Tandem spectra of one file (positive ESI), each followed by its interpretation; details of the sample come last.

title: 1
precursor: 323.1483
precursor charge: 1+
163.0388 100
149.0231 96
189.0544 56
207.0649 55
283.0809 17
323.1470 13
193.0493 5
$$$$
The ion is C17H23O6+. Likely class: Benzene and substituted derivatives. Confidence 0.93. Eluted at 12.5 min.
Assigned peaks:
- 149.0231 = C8H5O3+
- 163.0388 = C9H7O3+
- 189.0544 = C11H9O3+
- 193.0493 = C10H9O4+
- 207.0649 = C11H11O4+
- 323.1470 = C17H23O6+ precursor

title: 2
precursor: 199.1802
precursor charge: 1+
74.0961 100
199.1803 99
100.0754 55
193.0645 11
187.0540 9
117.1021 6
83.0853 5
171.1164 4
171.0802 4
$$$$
Ion C11H23N2O+, likely [M+H]+ of C11H22N2O; structure open. Likely class: Organic carbonic acids and derivatives. Confidence 0.94. Eluted at 11.6 min.
Ranked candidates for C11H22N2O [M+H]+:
- 3-cyclohexyl-1,1-diethylurea, CCN(CC)C(=O)NC1CCCCC1 (0.46)
- other (0.54)
Assigned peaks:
- 74.0961 = C4H12N+
- 83.0853 = C6H11+
- 100.0754 = C5H10NO+
- 117.1021 = C5H13N2O+
- 199.1803 = C11H23N2O+ precursor

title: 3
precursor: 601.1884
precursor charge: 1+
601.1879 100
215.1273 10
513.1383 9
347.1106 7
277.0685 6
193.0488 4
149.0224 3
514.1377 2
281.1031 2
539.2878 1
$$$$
Ion C28H34NaO13+, likely [M+Na]+ of C28H34O13; structure open. Confidence 0.91. Eluted at 12.2 min.
Ranked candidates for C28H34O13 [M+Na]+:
- O=C(OCCOCCO)c1ccccc1C(=O)OCCOCCOC(=O)c1ccccc1C(=O)OCCOCCO (0.18)
- O=C(OCCOCCO)c1ccc(C(=O)OCCOCCOC(=O)c2ccc(C(=O)OCCOCCO)cc2)cc1 (in silico) (0.12)
- other (0.70)
Assigned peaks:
- 149.0224 = C8H5O3+
- 193.0488 = C10H9O4+
- 215.1273 = C11H19O4+
- 277.0685 = C12H14NaO6+
- 347.1106 = C18H19O7+
- 513.1383 = C26H25O11+
- 601.1879 = C28H34NaO13+ precursor

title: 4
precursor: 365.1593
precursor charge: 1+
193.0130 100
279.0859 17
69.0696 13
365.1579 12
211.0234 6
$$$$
Best ion formula, uncertain: C19H25O7+. Confidence 0.83. Eluted at 11.0 min.
Assigned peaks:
- 69.0696 = C5H9+
- 193.0130 = C9H5O5+
- 211.0234 = C9H7O6+
- 279.0859 = C14H15O6+
- 365.1579 = C19H25O7+ precursor

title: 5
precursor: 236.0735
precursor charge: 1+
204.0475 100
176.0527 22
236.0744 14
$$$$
Ion C12H14NO2S+, likely [M+H]+ of C12H13NO2S; structure open. Confidence 0.99. Eluted at 13.3 min.
Assigned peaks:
- 176.0527 = C10H10NS+
- 204.0475 = C11H10NOS+
- 236.0744 = C12H14NO2S+ precursor

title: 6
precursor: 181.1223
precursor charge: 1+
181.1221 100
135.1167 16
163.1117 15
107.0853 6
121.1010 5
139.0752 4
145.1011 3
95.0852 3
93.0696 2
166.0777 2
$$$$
Dihydroactinidiolide, C11H16O2, [M+H]+, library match (level 2). SMILES CC1(C)CCCC2(C)OC(=O)C=C12 Isomers are not excluded. Belongs to Benzofurans. Eluted at 11.9 min.
Assigned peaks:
- 93.0696 = C7H9+
- 95.0852 = C7H11+
- 107.0853 = C8H11+
- 121.1010 = C9H13+
- 135.1167 = C10H15+
- 139.0752 = C8H11O2+
- 145.1011 = C11H13+
- 163.1117 = C11H15O+
- 181.1221 = C11H17O2+ precursor

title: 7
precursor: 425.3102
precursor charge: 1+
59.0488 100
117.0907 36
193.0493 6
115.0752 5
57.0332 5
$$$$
C21H44O8, [M+H]+: PPG (7) or an isomer (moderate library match). CC(O)COC(C)COC(C)COC(C)COC(C)COC(C)COC(C)CO. (Organic oxygen compounds > Organooxygen compounds). Eluted at 11.5 min.
Assigned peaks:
- 57.0332 = C3H5O+
- 59.0488 = C3H7O+
- 115.0752 = C6H11O2+
- 117.0907 = C6H13O2+

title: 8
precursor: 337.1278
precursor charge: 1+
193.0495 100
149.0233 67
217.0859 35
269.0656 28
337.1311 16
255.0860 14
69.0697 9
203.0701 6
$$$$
Best ion formula, uncertain: C17H21O7+. Confidence 0.71. Eluted at 11.0 min.
Assigned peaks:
- 69.0697 = C5H9+
- 149.0233 = C8H5O3+
- 193.0495 = C10H9O4+
- 203.0701 = C12H11O3+
- 217.0859 = C13H13O3+
- 255.0860 = C12H15O6+
- 269.0656 = C12H13O7+
- 337.1311 = C17H21O7+ precursor

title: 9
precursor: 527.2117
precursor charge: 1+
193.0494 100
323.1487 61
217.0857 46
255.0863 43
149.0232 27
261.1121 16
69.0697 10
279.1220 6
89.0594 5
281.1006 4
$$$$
Best ion formula, uncertain: C25H35O12+. This ion alone may not settle the call. Confidence 0.86. Eluted at 12.7 min.
Assigned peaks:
- 69.0697 = C5H9+
- 89.0594 = C4H9O2+
- 149.0232 = C8H5O3+
- 193.0494 = C10H9O4+
- 217.0857 = C13H13O3+
- 255.0863 = C12H15O6+
- 261.1121 = C15H17O4+
- 279.1220 = C15H19O5+
- 281.1006 = C14H17O6+
- 323.1487 = C17H23O6+

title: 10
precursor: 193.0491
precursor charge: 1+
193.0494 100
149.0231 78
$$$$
The ion is C10H9O4+. Confidence 0.98. Eluted at 10.8 min.
Ranked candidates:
- 4-[(2-hydroxyethoxy)carbonyl]benzoic acid, O=C(O)c1ccc(C(=O)OCCO)cc1 as [M+H-H2O]+ (0.14)
- 3,4-dihydro-2,5-benzodioxocine-1,6-dione, O=C1OCCOC(=O)c2ccccc21 as [M+H]+ (0.09)
- 3,6-dioxabicyclo[6.3.1]dodeca-1(12),8,10-triene-2,7-dione, O=C1OCCOC(=O)c2cccc1c2 as [M+H]+ (0.07)
- 3,6-dioxabicyclo[6.2.2]dodeca-1(10),8,11-triene-2,7-dione, O=C1OCCOC(=O)c2ccc1cc2 as [M+H]+ (0.05)
- other (0.65)
Assigned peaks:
- 149.0231 = C8H5O3+
- 193.0494 = C10H9O4+ precursor

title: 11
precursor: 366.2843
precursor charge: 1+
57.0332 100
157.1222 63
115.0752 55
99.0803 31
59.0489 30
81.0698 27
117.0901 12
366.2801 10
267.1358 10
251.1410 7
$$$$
Ion C18H40NO6+, likely [M+NH4]+ of C18H36O6; structure open. Confidence 0.95. Eluted at 13.7 min.
Ranked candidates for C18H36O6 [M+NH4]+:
- C=CCOCC(C)OCC(C)OCC(C)OCC(C)OCC(C)O (0.38)
- C=CCOC(C)COC(C)COC(C)COC(C)COC(C)CO (0.17)
- CC1COC(C)COC(C)COC(C)COC(C)COC(C)CO1 (0.16)
- other (0.29)
Assigned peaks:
- 57.0332 = C3H5O+
- 59.0489 = C3H7O+
- 81.0698 = C6H9+
- 99.0803 = C6H11O+
- 115.0752 = C6H11O2+
- 117.0901 = C6H13O2+
- 157.1222 = C9H17O2+
- 366.2801 = C18H40NO6+ precursor

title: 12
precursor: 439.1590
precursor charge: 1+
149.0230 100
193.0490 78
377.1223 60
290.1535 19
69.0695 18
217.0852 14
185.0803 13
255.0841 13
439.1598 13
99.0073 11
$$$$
Ion C21H27O10+, likely [M+H]+ of C21H26O10; structure open. Confidence 0.93. Eluted at 13.0 min.
Assigned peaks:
- 69.0695 = C5H9+
- 99.0073 = C4H3O3+
- 149.0230 = C8H5O3+
- 185.0803 = C9H13O4+
- 193.0490 = C10H9O4+
- 217.0852 = C13H13O3+
- 377.1223 = C19H21O8+
- 439.1598 = C21H27O10+ precursor

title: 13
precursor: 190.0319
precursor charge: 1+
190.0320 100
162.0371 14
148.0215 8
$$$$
The ion is C10H8NOS+. Confidence 0.99. Eluted at 12.3 min.
Ranked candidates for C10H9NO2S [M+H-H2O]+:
- 3-(1,3-benzothiazol-2-yl)propanoic acid, O=C(O)CCc1nc2ccccc2s1 (0.37)
- other (0.63)
Assigned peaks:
- 148.0215 = C8H6NS+
- 162.0371 = C9H8NS+
- 190.0320 = C10H8NOS+ precursor

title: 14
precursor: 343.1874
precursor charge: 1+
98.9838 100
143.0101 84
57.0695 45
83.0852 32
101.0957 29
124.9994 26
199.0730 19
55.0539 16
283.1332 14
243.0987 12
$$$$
Ion C14H32O7P+, likely [M+H]+ of C14H31O7P; structure open. Likely class: Organic phosphoric acids and derivatives. Confidence 0.93. Eluted at 13.2 min.
Ranked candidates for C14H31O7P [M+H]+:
- bis(2-butoxyethyl) 2-hydroxyethyl phosphate, CCCCOCCOP(=O)(OCCO)OCCOCCCC (0.30)
- CCCCOCCOCCOP(=O)(O)OCCOCCCC (in silico) (0.11)
- other (0.59)
Assigned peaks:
- 55.0539 = C4H7+
- 57.0695 = C4H9+
- 83.0852 = C6H11+
- 98.9838 = H4O4P+
- 101.0957 = C6H13O+
- 124.9994 = C2H6O4P+
- 143.0101 = C2H8O5P+
- 199.0730 = C6H16O5P+
- 243.0987 = C8H20O6P+

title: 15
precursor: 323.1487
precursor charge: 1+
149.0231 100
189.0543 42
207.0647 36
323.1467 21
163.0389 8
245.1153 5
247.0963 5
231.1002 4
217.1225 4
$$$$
The ion is C17H23O6+. Likely class: Benzene and substituted derivatives. Confidence 0.92. Eluted at 10.6 min.
Assigned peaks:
- 149.0231 = C8H5O3+
- 163.0389 = C9H7O3+
- 189.0543 = C11H9O3+
- 207.0647 = C11H11O4+
- 217.1225 = C14H17O2+
- 231.1002 = C14H15O3+
- 247.0963 = C14H15O4+
- 323.1467 = C17H23O6+ precursor

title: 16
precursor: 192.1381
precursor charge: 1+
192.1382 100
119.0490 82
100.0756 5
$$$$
The ion is C12H18NO+. Likely class: Benzene and substituted derivatives. Confidence 1.00. Eluted at 12.0 min.
Assigned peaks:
- 100.0756 = C5H10NO+
- 119.0490 = C8H7O+
- 192.1382 = C12H18NO+ precursor

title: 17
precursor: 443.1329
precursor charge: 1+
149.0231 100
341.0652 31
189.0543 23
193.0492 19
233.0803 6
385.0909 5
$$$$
Best ion formula, uncertain: C23H23O9+. Confidence 0.90. Eluted at 12.6 min.
Assigned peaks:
- 149.0231 = C8H5O3+
- 189.0543 = C11H9O3+
- 193.0492 = C10H9O4+
- 233.0803 = C13H13O4+
- 341.0652 = C18H13O7+
- 385.0909 = C20H17O8+

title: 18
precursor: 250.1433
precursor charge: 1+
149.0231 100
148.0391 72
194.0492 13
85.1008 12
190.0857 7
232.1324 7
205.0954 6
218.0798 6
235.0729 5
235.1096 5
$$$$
The ion is C14H20NO3+. Likely class: Benzene and substituted derivatives. Confidence 1.00. Eluted at 10.6 min.
Assigned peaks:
- 85.1008 = C6H13+
- 148.0391 = C8H6NO2+
- 149.0231 = C8H5O3+
- 190.0857 = C11H12NO2+
- 232.1324 = C14H18NO2+

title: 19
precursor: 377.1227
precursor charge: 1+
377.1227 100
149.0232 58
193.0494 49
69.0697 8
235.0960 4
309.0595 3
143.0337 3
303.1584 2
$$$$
Best ion formula, uncertain: C19H21O8+. Confidence 0.75. Eluted at 13.1 min.
Assigned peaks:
- 69.0697 = C5H9+
- 143.0337 = C6H7O4+
- 149.0232 = C8H5O3+
- 193.0494 = C10H9O4+
- 235.0960 = C13H15O4+
- 309.0595 = C14H13O8+
- 377.1227 = C19H21O8+ precursor

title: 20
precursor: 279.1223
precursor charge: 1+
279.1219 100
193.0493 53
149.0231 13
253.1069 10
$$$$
The ion is C15H19O5+. Confidence 0.99. Eluted at 10.8 min.
Ranked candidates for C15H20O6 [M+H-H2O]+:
- CC(C)(CO)COC(=O)c1ccc(C(=O)OCCO)cc1 (0.16)
- other (0.84)
Assigned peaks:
- 149.0231 = C8H5O3+
- 193.0493 = C10H9O4+
- 253.1069 = C13H17O5+
- 279.1219 = C15H19O5+ precursor

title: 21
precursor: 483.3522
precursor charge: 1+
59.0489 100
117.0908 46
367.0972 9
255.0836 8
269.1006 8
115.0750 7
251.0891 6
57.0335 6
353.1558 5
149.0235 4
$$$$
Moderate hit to PPG (8), CC(O)COC(C)COC(C)COC(C)COC(C)COC(C)COC(C)COC(C)CO; C24H50O9 as [M+H]+. The formula is firmer than the structure. Compound class: Organooxygen compounds. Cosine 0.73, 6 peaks. Eluted at 12.8 min.
Assigned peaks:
- 57.0335 = C3H5O+
- 59.0489 = C3H7O+
- 115.0750 = C6H11O2+
- 117.0908 = C6H13O2+

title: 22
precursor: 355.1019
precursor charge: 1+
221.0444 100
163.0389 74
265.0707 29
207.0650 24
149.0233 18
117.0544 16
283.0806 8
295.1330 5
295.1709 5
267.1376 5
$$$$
Ion C16H19O9+, likely [M+H]+ of C16H18O9; structure open. Confidence 0.92. Eluted at 12.8 min.
Assigned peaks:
- 117.0544 = C5H9O3+
- 149.0233 = C8H5O3+
- 163.0389 = C9H7O3+
- 207.0650 = C11H11O4+
- 221.0444 = C11H9O5+
- 265.0707 = C13H13O6+
- 283.0806 = C13H15O7+

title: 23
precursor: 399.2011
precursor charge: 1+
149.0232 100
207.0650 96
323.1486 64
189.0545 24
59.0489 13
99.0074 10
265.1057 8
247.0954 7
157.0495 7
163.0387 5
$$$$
Ion C20H31O8+, likely [M+H]+ of C20H30O8; structure open. Likely class: Benzene and substituted derivatives. Confidence 0.92. Eluted at 12.0 min.
Ranked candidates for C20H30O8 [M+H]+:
- bis[2-(2-hydroxypropoxy)propyl] benzene-1,4-dicarboxylate, CC(O)COC(C)COC(=O)c1ccc(C(=O)OCC(C)OCC(C)O)cc1 (0.21)
- CC(O)COCC(C)OC(=O)c1ccc(C(=O)OC(C)COCC(C)O)cc1 (0.08)
- bis[3-(3-hydroxypropoxy)propyl] benzene-1,4-dicarboxylate, O=C(OCCCOCCCO)c1ccc(C(=O)OCCCOCCCO)cc1 (0.06)
- bis[3-(3-hydroxypropoxy)propyl] benzene-1,3-dicarboxylate, O=C(OCCCOCCCO)c1cccc(C(=O)OCCCOCCCO)c1 (0.05)
- other (0.60)
Assigned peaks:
- 59.0489 = C3H7O+
- 99.0074 = C4H3O3+
- 149.0232 = C8H5O3+
- 157.0495 = C7H9O4+
- 163.0387 = C9H7O3+
- 189.0545 = C11H9O3+
- 207.0650 = C11H11O4+
- 265.1057 = C14H17O5+
- 323.1486 = C17H23O6+

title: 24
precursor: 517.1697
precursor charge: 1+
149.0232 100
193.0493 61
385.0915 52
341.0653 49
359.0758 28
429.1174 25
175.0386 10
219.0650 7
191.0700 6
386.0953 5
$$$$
Ion C26H29O11+, likely [M+H]+ of C26H28O11; structure open. Likely class: Carboxylic acids and derivatives. Confidence 0.90. Eluted at 11.9 min.
Ranked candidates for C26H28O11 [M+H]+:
- O=C1OCCOCCOCCOC(=O)c2ccc(cc2)C(=O)OCCOCCOC(=O)c2ccc1cc2 (in silico) (0.09)
- O=C1OCCOCCOCCOCCOC(=O)c2ccc(cc2)C(=O)OCCOC(=O)c2ccc1cc2 (in silico) (0.03)
- other (0.88)
Assigned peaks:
- 149.0232 = C8H5O3+
- 175.0386 = C10H7O3+
- 191.0700 = C11H11O3+
- 193.0493 = C10H9O4+
- 219.0650 = C12H11O4+
- 341.0653 = C18H13O7+
- 359.0758 = C18H15O8+
- 385.0915 = C20H17O8+
- 429.1174 = C22H21O9+

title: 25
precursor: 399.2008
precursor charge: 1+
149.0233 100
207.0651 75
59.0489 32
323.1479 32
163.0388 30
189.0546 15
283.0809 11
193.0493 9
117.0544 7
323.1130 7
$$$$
Ion C20H31O8+, likely [M+H]+ of C20H30O8; structure open. Likely class: Benzene and substituted derivatives. Confidence 0.94. Eluted at 12.5 min.
Ranked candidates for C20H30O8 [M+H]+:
- bis[2-(2-hydroxypropoxy)propyl] benzene-1,4-dicarboxylate, CC(O)COC(C)COC(=O)c1ccc(C(=O)OCC(C)OCC(C)O)cc1 (0.21)
- CC(O)COCC(C)OC(=O)c1ccc(C(=O)OC(C)COCC(C)O)cc1 (0.08)
- bis[3-(3-hydroxypropoxy)propyl] benzene-1,4-dicarboxylate, O=C(OCCCOCCCO)c1ccc(C(=O)OCCCOCCCO)cc1 (0.06)
- bis[3-(3-hydroxypropoxy)propyl] benzene-1,3-dicarboxylate, O=C(OCCCOCCCO)c1cccc(C(=O)OCCCOCCCO)c1 (0.05)
- other (0.60)
Assigned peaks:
- 59.0489 = C3H7O+
- 117.0544 = C5H9O3+
- 149.0233 = C8H5O3+
- 163.0388 = C9H7O3+
- 189.0546 = C11H9O3+
- 193.0493 = C10H9O4+
- 207.0651 = C11H11O4+
- 283.0809 = C13H15O7+
- 323.1479 = C17H23O6+

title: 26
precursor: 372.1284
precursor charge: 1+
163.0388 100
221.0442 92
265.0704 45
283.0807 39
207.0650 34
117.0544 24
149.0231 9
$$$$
Ion C16H22NO9+, likely [M+NH4]+ of C16H18O9; structure open. Confidence 0.99. Eluted at 12.8 min.
Assigned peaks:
- 117.0544 = C5H9O3+
- 149.0231 = C8H5O3+
- 163.0388 = C9H7O3+
- 207.0650 = C11H11O4+
- 221.0442 = C11H9O5+
- 265.0704 = C13H13O6+
- 283.0807 = C13H15O7+

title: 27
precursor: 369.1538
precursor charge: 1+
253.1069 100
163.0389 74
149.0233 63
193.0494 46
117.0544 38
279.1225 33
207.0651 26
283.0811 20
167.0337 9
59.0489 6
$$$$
Ion C18H25O8+, likely [M+H]+ of C18H24O8; structure open. Likely class: Benzene and substituted derivatives. Confidence 0.92. Eluted at 13.3 min.
Assigned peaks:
- 59.0489 = C3H7O+
- 117.0544 = C5H9O3+
- 149.0233 = C8H5O3+
- 163.0389 = C9H7O3+
- 167.0337 = C8H7O4+
- 193.0494 = C10H9O4+
- 207.0651 = C11H11O4+
- 253.1069 = C13H17O5+
- 279.1225 = C15H19O5+
- 283.0811 = C13H15O7+

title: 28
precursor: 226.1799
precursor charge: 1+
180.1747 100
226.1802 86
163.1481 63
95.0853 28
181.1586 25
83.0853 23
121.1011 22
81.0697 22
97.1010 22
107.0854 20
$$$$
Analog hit: Brassylic acid | O=C(O)CCCCCCCCCCCC(=O)O | [M+H-H2O]+ | delta -0.9840 | +HN -O. That gives C13H24NO2+. Treat the relationship as a lead only. Eluted at 11.8 min.
Assigned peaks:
- 81.0697 = C6H9+
- 83.0853 = C6H11+
- 95.0853 = C7H11+
- 97.1010 = C7H13+
- 107.0854 = C8H11+
- 121.1011 = C9H13+
- 163.1481 = C12H19+
- 180.1747 = C12H22N+
- 181.1586 = C12H21O+
- 226.1802 = C13H24NO2+ precursor

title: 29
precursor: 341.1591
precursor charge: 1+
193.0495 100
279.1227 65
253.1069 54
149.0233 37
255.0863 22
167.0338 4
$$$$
Ion C17H25O7+, likely [M+H]+ of C17H24O7; structure open. Likely class: Benzene and substituted derivatives. Confidence 0.96. Eluted at 10.9 min.
Assigned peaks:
- 149.0233 = C8H5O3+
- 167.0338 = C8H7O4+
- 193.0495 = C10H9O4+
- 253.1069 = C13H17O5+
- 255.0863 = C12H15O6+
- 279.1227 = C15H19O5+

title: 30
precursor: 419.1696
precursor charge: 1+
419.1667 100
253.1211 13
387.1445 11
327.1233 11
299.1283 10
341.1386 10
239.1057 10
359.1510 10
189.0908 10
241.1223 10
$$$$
The ion is C22H27O8+. Confidence 0.99. Eluted at 11.1 min.
Assigned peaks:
- 189.0908 = C12H13O2+
- 239.1057 = C16H15O2+
- 241.1223 = C16H17O2+
- 253.1211 = C17H17O2+
- 341.1386 = C20H21O5+
- 419.1667 = C22H27O8+ precursor

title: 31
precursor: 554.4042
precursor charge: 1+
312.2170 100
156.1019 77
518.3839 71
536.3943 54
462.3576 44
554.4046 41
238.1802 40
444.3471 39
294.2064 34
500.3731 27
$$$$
The ion is C31H56NO7+. Confidence 0.91. Eluted at 12.4 min.
Assigned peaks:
- 156.1019 = C8H14NO2+
- 238.1802 = C14H24NO2+
- 294.2064 = C17H28NO3+
- 312.2170 = C17H30NO4+
- 444.3471 = C28H46NO3+
- 462.3576 = C28H48NO4+
- 500.3731 = C31H50NO4+
- 518.3839 = C31H52NO5+
- 536.3943 = C31H54NO6+
- 554.4046 = C31H56NO7+ precursor

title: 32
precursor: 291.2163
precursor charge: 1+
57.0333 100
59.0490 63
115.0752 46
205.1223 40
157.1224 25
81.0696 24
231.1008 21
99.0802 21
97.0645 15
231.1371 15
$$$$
Ion C15H31O5+, likely [M+H]+ of C15H30O5; structure open. Confidence 0.91. Eluted at 11.5 min.
Ranked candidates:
- C=CCOCC(C)OCC(C)OCC(C)OCC(C)O as [M+H]+ (0.24)
- 2-[2-[2-(2-prop-2-enoxypropoxy)propoxy]propoxy]propan-1-ol, C=CCOC(C)COC(C)COC(C)COC(C)CO as [M+H]+ (0.08)
- PPG (5), CC(O)COC(C)COC(C)COC(C)COC(C)CO as [M+H-H2O]+ (0.04)
- other (0.64)
Assigned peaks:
- 57.0333 = C3H5O+
- 59.0490 = C3H7O+
- 81.0696 = C6H9+
- 97.0645 = C6H9O+
- 99.0802 = C6H11O+
- 115.0752 = C6H11O2+
- 157.1224 = C9H17O2+

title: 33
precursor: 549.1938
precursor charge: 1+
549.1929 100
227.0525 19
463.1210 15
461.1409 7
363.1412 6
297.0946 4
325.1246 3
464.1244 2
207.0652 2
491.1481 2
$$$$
Ion C25H34NaO12+, likely [M+Na]+ of C25H34O12; structure open. Confidence 0.95. Eluted at 12.8 min.
Assigned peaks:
- 207.0652 = C11H11O4+
- 227.0525 = C8H12NaO6+
- 297.0946 = C12H18NaO7+
- 325.1246 = C14H22NaO7+
- 363.1412 = C17H24NaO7+
- 461.1409 = C21H26NaO10+
- 549.1929 = C25H34NaO12+ precursor

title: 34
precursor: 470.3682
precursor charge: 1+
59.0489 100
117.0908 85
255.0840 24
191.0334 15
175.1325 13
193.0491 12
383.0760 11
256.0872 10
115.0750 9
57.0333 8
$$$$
Ion C23H52NO8+, likely [M+NH4]+ of C23H48O8; structure open. Likely class: Organooxygen compounds. Confidence 0.91. Eluted at 11.4 min.
Ranked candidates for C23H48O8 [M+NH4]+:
- CCOC(C)COC(C)COC(C)COC(C)COC(C)COC(C)COC(C)CO (0.24)
- CCOCC(C)OCC(C)OCC(C)OCC(C)OCC(C)OCC(C)OCC(C)O (0.15)
- other (0.61)
Assigned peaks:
- 57.0333 = C3H5O+
- 59.0489 = C3H7O+
- 115.0750 = C6H11O2+
- 117.0908 = C6H13O2+
- 175.1325 = C9H19O3+

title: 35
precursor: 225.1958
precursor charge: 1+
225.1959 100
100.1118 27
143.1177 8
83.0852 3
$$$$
Best structure, with high confidence: Dicyclohexylurea, O=C(NC1CCCCC1)NC1CCCCC1 (C13H24N2O, [M+H]+). Likely class: Organic carbonic acids and derivatives. Confidence 0.98. Eluted at 13.6 min.
Ranked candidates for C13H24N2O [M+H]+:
- Dicyclohexylurea, O=C(NC1CCCCC1)NC1CCCCC1 (0.98)
- other (0.02)
Assigned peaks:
- 83.0852 = C6H11+
- 100.1118 = C6H14N+
- 143.1177 = C7H15N2O+
- 225.1959 = C13H25N2O+ precursor

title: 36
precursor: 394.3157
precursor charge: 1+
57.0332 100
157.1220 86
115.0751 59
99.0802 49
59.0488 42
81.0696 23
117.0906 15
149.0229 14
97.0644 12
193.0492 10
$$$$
Ion C20H44NO6+, likely [M+NH4]+ of C20H40O6; structure open. Likely class: Organooxygen compounds. Confidence 0.94. Eluted at 13.6 min.
Ranked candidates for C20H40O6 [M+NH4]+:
- C=CCOCC(C)OCC(C)OCC(C)OCC(C)OCC(C)OCC (in silico) (0.08)
- C=CCOC(C)COC(C)COC(C)COC(C)COC(C)COCC (in silico) (0.04)
- other (0.88)
Assigned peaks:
- 57.0332 = C3H5O+
- 59.0488 = C3H7O+
- 81.0696 = C6H9+
- 97.0644 = C6H9O+
- 99.0802 = C6H11O+
- 115.0751 = C6H11O2+
- 117.0906 = C6H13O2+
- 157.1220 = C9H17O2+

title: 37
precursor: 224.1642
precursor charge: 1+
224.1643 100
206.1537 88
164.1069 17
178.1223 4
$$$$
Ion C13H22NO2+, likely [M+H]+ of C13H21NO2; structure open. Confidence 0.85. Eluted at 12.7 min.
Assigned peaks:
- 164.1069 = C10H14NO+
- 178.1223 = C11H16NO+
- 206.1537 = C13H20NO+
- 224.1643 = C13H22NO2+ precursor

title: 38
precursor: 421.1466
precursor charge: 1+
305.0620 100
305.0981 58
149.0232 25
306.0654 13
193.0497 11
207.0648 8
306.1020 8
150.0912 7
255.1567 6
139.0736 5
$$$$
Not annotated. Eluted at 12.5 min.

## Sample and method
Source given for the study: environmental samples
MS platform: Q Exactive
Study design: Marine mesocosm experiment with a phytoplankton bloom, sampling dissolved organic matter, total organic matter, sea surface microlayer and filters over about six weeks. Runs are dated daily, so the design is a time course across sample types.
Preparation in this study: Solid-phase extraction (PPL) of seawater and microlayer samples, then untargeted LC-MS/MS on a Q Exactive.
Setting: seaspray mesocosm
Extract: solid-phase extraction (PPL)
Material: dissolved organic matter
Title: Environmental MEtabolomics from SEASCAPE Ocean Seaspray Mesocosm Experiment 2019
